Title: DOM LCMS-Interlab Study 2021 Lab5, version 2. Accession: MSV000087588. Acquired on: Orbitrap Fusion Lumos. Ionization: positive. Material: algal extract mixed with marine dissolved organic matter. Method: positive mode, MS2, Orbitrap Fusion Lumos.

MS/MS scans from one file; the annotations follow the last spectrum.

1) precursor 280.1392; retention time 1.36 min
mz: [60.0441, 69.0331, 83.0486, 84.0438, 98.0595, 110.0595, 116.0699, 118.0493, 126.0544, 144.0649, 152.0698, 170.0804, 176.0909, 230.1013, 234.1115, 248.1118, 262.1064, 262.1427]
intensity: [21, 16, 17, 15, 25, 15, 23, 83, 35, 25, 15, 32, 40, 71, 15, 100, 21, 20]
ann: ["C2H6NO+", "C4H5O+", "C5H7O+", "C4H6NO+", "C5H8NO+", "C6H8NO+", "C5H10NO2+", "C4H8NO3+", "C6H8NO2+", "C6H10NO3+", "C8H10NO2+", "C8H12NO3+", "C7H14NO4+", "C10H16NO5+ (loss of CH6O2)", null, "C10H18NO6+ (loss of CH4O)", null, null]
2) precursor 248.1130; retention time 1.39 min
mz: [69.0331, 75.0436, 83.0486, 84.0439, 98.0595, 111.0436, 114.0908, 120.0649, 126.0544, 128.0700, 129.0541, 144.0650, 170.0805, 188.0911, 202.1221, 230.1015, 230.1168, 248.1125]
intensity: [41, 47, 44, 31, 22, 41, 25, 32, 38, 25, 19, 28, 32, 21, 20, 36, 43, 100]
ann: ["C4H5O+", "C3H7O2+", "C5H7O+", "C4H6NO+", "C5H8NO+", "C6H7O2+", "C6H12NO+", "C4H10NO3+", "C6H8NO2+", "C6H10NO2+", "C6H9O3+", "C6H10NO3+", "C8H12NO3+ (loss of C2H6O3)", "C8H14NO4+ (loss of C2H4O2)", null, "C10H16NO5+ (loss of H2O)", null, "precursor"]
3) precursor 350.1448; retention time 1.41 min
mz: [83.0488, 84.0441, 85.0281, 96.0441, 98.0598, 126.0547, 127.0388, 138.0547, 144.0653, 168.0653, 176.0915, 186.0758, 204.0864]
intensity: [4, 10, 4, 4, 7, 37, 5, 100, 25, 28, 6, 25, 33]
ann: ["C5H7O+", "C4H6NO+", "C4H5O2+", "C5H6NO+", "C5H8NO+", "C6H8NO2+", "C6H7O3+", "C7H8NO2+", "C6H10NO3+", "C8H10NO3+", "C7H14NO4+", "C8H12NO4+", "C8H14NO5+"]
4) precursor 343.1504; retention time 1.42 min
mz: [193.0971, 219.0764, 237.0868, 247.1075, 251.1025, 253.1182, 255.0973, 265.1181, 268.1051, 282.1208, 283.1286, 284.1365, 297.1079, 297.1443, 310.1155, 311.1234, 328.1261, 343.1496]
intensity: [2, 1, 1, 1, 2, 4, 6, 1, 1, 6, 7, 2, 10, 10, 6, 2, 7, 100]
ann: ["C10H13N2O2+", null, "C11H13N2O4+", "C13H15N2O3+ (loss of C2H8O4)", "C12H15N2O4+ (loss of C3H8O3)", "C12H17N2O4+ (loss of C3H6O3)", "C11H15N2O5+ (loss of C4H8O2)", "C13H17N2O4+ (loss of C2H6O3)", "C12H16N2O5+•", "C13H18N2O5+•", "C13H19N2O5+ (loss of C2H4O2)", "C13H20N2O5+•", "C13H17N2O6+ (loss of C2H6O)", "C14H21N2O5+ (loss of CH2O2)", "C14H18N2O6+•", "C14H19N2O6+ (loss of CH4O)", "C14H20N2O7+•", "precursor"]
5) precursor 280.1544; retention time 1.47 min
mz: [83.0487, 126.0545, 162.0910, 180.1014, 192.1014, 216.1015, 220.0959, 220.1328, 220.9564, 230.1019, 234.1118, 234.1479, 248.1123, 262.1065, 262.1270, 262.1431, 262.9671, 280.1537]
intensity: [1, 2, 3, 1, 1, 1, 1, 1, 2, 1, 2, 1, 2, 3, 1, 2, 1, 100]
ann: ["C5H7O+", "C6H8NO2+", "C10H12NO+", "C10H14NO2+", "C11H14NO2+ (loss of C4H8O2)", "C13H14NO2+ (loss of C2H8O2)", "C12H14NO3+ (loss of C3H8O)", "C13H18NO2+ (loss of C2H4O2)", null, null, "C13H16NO3+ (loss of C2H6O)", "C14H20NO2+ (loss of CH2O2)", null, null, null, "C15H20NO3+ (loss of H2O)", null, "precursor"]
6) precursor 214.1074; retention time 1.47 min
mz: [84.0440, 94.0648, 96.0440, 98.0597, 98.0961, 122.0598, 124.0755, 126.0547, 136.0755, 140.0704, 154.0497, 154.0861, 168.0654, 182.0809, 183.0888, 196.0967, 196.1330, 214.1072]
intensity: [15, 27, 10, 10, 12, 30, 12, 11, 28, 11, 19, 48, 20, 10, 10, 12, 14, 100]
ann: ["C4H6NO+", "C6H8N+", "C5H6NO+", "C5H8NO+", "C6H12N+", "C7H8NO+ (loss of C3H8O3)", "C7H10NO+ (loss of C3H6O3)", "C6H8NO2+ (loss of C4H8O2)", "C8H10NO+ (loss of C2H6O3)", "C7H10NO2+ (loss of C3H6O2)", "C7H8NO3+ (loss of C3H8O)", "C8H12NO2+ (loss of C2H4O2)", "C8H10NO3+ (loss of C2H6O)", "C9H12NO3+ (loss of CH4O)", "C9H13NO3+•", "C10H14NO3+ (loss of H2O)", null, "precursor"]
7) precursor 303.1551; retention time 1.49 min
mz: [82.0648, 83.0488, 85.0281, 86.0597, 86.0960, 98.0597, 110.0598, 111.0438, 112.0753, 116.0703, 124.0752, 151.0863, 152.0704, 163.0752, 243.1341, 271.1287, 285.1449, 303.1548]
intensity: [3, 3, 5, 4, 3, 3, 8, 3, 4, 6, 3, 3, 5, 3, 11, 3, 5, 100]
ann: ["C5H8N+", "C5H7O+", "C4H5O2+", "C4H8NO+", "C5H12N+", "C5H8NO+", "C6H8NO+", "C6H7O2+", "C6H10NO+", "C5H10NO2+", "C7H10NO+", "C8H11N2O+", "C8H10NO2+", "C10H11O2+", "C11H19N2O4+ (loss of C2H4O2)", "C12H19N2O5+ (loss of CH4O)", null, "precursor"]
8) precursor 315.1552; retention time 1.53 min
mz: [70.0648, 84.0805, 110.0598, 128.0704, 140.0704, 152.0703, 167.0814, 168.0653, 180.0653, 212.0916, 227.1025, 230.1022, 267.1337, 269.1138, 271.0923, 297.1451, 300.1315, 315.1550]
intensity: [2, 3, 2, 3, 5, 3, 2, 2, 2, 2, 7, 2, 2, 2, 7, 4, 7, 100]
ann: ["C4H8N+", "C5H10N+", "C6H8NO+", "C6H10NO2+", "C7H10NO2+", "C8H10NO2+", "C8H11N2O2+", "C8H10NO3+", "C9H10NO3+", "C10H14NO4+", "C10H15N2O4+ (loss of C4H8O2)", "C10H16NO5+ (loss of C4H7NO)", "C13H19N2O4+ (loss of CH4O2)", null, "C11H15N2O6+ (loss of C3H8)", null, "C13H20N2O6+•", "precursor"]

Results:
1 (280.1392): C11H22NO7+; most likely C11H21NO7 as [M+H]+. No structure assigned.
2 (248.1130): Composition C10H18NO6+; not identified further.
3 (350.1448): Composition C14H24NO9+; not identified further.
4 (343.1504): C15H23N2O7+; most likely C15H22N2O7 as [M+H]+. No structure assigned. Class: Carboxylic acids and derivatives.
5 (280.1544): Composition C15H22NO4+; not identified further.
6 (214.1074): Composition C10H16NO4+; not identified further.
7 (303.1551): Composition C13H23N2O6+; not identified further.
8 (315.1552): Composition C14H23N2O6+; not identified further.
